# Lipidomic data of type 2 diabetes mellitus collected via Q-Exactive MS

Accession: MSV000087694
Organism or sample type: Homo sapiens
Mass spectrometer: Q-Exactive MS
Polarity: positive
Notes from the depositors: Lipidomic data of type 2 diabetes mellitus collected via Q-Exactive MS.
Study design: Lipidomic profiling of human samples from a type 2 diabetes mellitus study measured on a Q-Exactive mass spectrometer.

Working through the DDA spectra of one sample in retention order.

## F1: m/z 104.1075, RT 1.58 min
56.050=8 "C3H6N+"
58.066=135 "C3H8N+ dimethyliminium"
60.082=121 "C3H10N+ protonated trimethylamine"
61.029=18
104.107=1000 "C5H14NO+ (precursor)"
What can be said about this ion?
Best structure, with high confidence: Choline, C[N+](C)(C)CCO (C5H14NO, [M]+).
Candidates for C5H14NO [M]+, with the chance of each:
  Choline, C[N+](C)(C)CCO 0.91
  none of these 0.09

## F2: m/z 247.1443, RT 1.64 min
60.082=437 "C3H10N+ protonated trimethylamine"
85.029=159
118.065=41 "C8H8N+ from *c1c[nH]c2ccccc12"
128.071=22
144.081=85 "C10H10N+"
146.060=459 "C9H8NO+"
170.060=27 "C11H8NO+"
183.042=56
187.096=27
188.071=1000 "C11H10NO2+"
189.074=50
229.003=29
247.142=87
Annotation?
C14H18N2O2, seen as [M+H]+. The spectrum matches Hypaphorine, C[N+](C)(C)C(Cc1c[nH]c2ccccc12)C(=O)[O-] (MSI level 2).

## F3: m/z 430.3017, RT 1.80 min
58.066=210
59.050=296 "C3H7O+"
87.045=106 "C4H7O2+"
89.060=1000 "C4H9O2+"
92.022=34
101.060=53 "C5H9O2+"
103.076=191 "C5H11O2+"
115.039=41 "C5H7O3+"
123.117=60 "C9H15+"
133.086=435 "C6H13O3+"
140.143=96
147.102=139 "C7H15O3+"
159.065=68 "C7H11O4+"
177.112=95 "C8H17O4+"
191.128=88 "C9H19O4+"
216.123=189
235.154=34
300.278=212
300.778=69
355.233=38
413.275=457
430.303=89 "C19H44NO9+ (precursor)"
Which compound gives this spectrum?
The ion is C19H44NO9+.

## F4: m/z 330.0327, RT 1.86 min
57.071=66 "C4H9+"
59.061=109
60.082=251 "C3H10N+"
67.055=75 "C5H7+"
69.071=80 "C5H9+"
85.029=997 "C4H5O2+"
86.032=203
98.985=202
99.045=388 "C5H7O2+"
100.048=86
109.102=247
113.060=63 "C6H9O2+"
120.081=71 "C8H10N+"
127.112=135
136.048=67
140.107=64
144.102=68
163.075=84 "C10H11O2+"
228.084=65 "C14H14NS+"
270.178=72
286.043=246 "C14H14ClNNaS+"
330.033=1000 "C15H14ClNNaO2S+ (precursor)"
What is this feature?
Best structure, with high confidence: Clopidogrel carboxylic acid, O=C(O)C(c1ccccc1Cl)N1CCc2sccc2C1 (C15H14ClNO2S, [M+Na]+). Likely class: Carboxylic acids and derivatives. Another ion of the same compound would help confirm this.

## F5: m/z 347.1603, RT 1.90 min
59.061=150 "C2H7N2+"
60.082=104 "C3H10N+"
74.061=137 "C3H8NO+"
92.022=38
97.065=74 "C6H9O+"
99.045=416 "C5H7O2+"
101.061=36
113.060=91 "C6H9O2+"
177.022=45
210.091=38
226.073=117
227.117=183
229.098=74 "C13H13N2O2+"
240.090=99
241.097=499
255.113=893 "C15H15N2O2+"
283.108=1000 "C16H15N2O3+"
284.112=36
297.123=39
315.134=995
328.201=78
347.158=166 "C18H23N2O5+ (precursor)"
What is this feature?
Ion C18H23N2O5+, likely [M+H]+ of C18H22N2O5; structure open.

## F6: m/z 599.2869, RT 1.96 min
58.066=124 "C3H8N+"
59.050=146 "C3H7O+"
73.029=66 "C3H5O2+"
87.045=66 "C4H7O2+"
89.060=321
133.086=105
140.143=100 "C9H18N+"
180.102=128 "C10H14NO2+"
181.105=71
225.102=125
227.118=142 "C14H15N2O+"
239.118=85 "C15H15N2O+"
241.135=67 "C15H17N2O+"
267.113=188 "C16H15N2O2+"
282.112=86 "C15H14N4O2+•"
285.124=363 "C16H17N2O3+"
299.139=234
300.146=78 "C14H22NO6+"
301.155=186
313.155=621 "C18H21N2O3+"
582.261=237 "C34H36N3O6+"
599.287=1000 "C34H39N4O6+ (precursor)"
Best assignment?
Ion C34H39N4O6+, likely [M+H]+ of C34H38N4O6; structure open.

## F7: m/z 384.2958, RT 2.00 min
55.055=131 "C4H7+"
57.071=639 "C4H9+"
59.050=911 "C3H7O+"
59.061=897
60.081=133
85.029=280 "C4H5O2+"
89.060=955 "C4H9O2+"
101.097=331 "C6H13O+"
103.076=344 "C5H11O2+"
115.112=165 "C7H15O+"
119.049=490 "C8H7O+"
120.081=1000
133.086=185 "C6H13O3+"
145.122=241 "C8H17O2+"
146.060=469
159.138=296 "C9H19O2+"
178.086=655
180.102=466 "C10H14NO2+"
203.165=136 "C11H23O3+"
326.164=222
352.142=777
367.269=820 "C18H39O7+"
What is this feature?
The ion is C18H42NO7+.

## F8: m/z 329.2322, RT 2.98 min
67.055=67 "C5H7+"
69.071=67 "C5H9+"
71.086=89 "C5H11+"
81.070=184 "C6H9+"
95.050=158 "C6H7O+"
95.086=166 "C7H11+"
98.985=768
109.065=79 "C7H9O+"
109.101=139 "C8H13+"
116.968=57
129.055=188 "C6H9O3+"
137.060=142 "C8H9O2+"
146.092=68
151.148=62 "C11H19+"
155.070=1000 "C8H11O3+"
185.081=66 "C9H13O4+"
195.138=74 "C12H19O2+"
251.201=80 "C16H27O2+"
268.263=194
275.200=144
293.212=241 "C18H29O3+"
311.221=639
Which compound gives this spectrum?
The ion is C18H33O5+.

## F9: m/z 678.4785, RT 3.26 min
57.071=127 "C4H9+"
59.050=78 "C3H7O+"
71.086=383 "C5H11+"
85.102=204 "C6H13+"
87.045=187 "C4H7O2+"
89.060=1000 "C4H9O2+"
104.107=65
121.065=170 "C8H9O+"
131.070=56 "C6H11O3+"
133.086=486 "C6H13O3+"
147.081=87 "C10H11O+"
149.096=50 "C10H13O+"
165.091=80 "C10H13O2+"
175.097=40
177.113=100 "C8H17O4+"
247.206=194 "C17H27O+"
291.232=224
335.258=43 "C21H35O3+"
542.322=38
661.452=357
662.457=54
678.479=595 "C35H68NO11+ (precursor)"
Identity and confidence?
The ion is C35H68NO11+.

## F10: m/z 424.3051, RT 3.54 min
60.081=139 "C3H10N+"
69.071=40
71.086=40 "C5H11+"
81.070=71 "C6H9+"
83.086=39
85.029=1000 "C4H5O2+"
89.060=52
92.019=62
92.024=57
95.086=67 "C7H11+"
97.102=41 "C7H13+"
143.137=31
144.102=35
184.072=51
231.809=34
239.149=50
249.186=38
297.356=40
353.246=41
389.269=149 "C24H37O4+"
Identity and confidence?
CAR 17:3;O, C24H41NO5, [M+H]+; acylcarnitine by its class-specific fragments.

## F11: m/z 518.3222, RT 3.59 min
57.034=35
57.071=111 "C4H9+"
67.055=25
69.071=32
71.074=30
71.086=112 "C5H11+"
81.071=37
83.086=50 "C6H11+"
85.102=87 "C6H13+"
86.097=392 "C5H12N+"
95.086=73 "C7H11+"
97.102=25
104.107=171 "C5H14NO+"
109.101=43 "C8H13+"
146.982=971 "C2H5NaO4P+"
184.073=42
257.248=31
313.274=461
314.277=31
459.248=462
460.250=31
518.322=1000 "C24H50NNaO7P+ (precursor)"
What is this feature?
The ion is C24H50NNaO7P+.

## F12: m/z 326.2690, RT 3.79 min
57.071=181 "C4H9+"
71.086=417 "C5H11+"
83.086=23
85.102=257 "C6H13+"
89.060=205
92.022=62
93.070=71 "C7H9+"
95.050=87 "C6H7O+"
95.086=27
98.985=200
121.065=344 "C8H9O+"
165.091=90 "C10H13O2+"
174.992=30
183.102=1000 "C10H15O3+"
184.105=66
298.310=210
What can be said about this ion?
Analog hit: MG 18:3 | [M+NH4]+ | delta -44.0262 | -C2H4O. (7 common, 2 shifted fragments) Formula C19H32O3, [M+NH4]+. Treat the relationship as a lead only.
